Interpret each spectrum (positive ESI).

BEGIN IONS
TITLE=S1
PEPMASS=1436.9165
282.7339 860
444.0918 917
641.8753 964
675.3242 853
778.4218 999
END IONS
Unknown. Retention time: 25.2 min. Energy setting: 23.

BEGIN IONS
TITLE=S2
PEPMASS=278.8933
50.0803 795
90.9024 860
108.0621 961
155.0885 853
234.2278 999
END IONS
No confident match or formula. Retention time: 24.6 min. Energy setting: 23.

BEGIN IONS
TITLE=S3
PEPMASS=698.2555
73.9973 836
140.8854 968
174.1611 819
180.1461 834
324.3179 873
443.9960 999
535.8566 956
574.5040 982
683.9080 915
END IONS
No annotation. Retention time: 24.8 min. Energy setting: 23.

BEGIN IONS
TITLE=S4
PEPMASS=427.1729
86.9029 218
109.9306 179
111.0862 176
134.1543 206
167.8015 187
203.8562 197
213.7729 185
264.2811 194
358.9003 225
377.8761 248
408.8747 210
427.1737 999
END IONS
Unassigned. Retention time: 24.3 min. Energy setting: 23.

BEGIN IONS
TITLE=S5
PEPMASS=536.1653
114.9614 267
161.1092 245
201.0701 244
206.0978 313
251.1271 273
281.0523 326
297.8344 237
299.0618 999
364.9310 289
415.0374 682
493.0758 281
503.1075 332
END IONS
Not annotated. Retention time: 24.8 min. Energy setting: 23.

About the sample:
Organism: Homo sapiens
Acquired on: Thermo Orbitrap Exploris 240
Sample metadata: material: cultured fibroblast cells; treatment: HCMV infection (TB40/E-GFP); time: 48 hours post infection; strain: HFF-hTERT fibroblasts; chromatography: Reversed phase; Phenomenex Kinetex C18 (100 x 2.1mm,2.6um)
Dataset: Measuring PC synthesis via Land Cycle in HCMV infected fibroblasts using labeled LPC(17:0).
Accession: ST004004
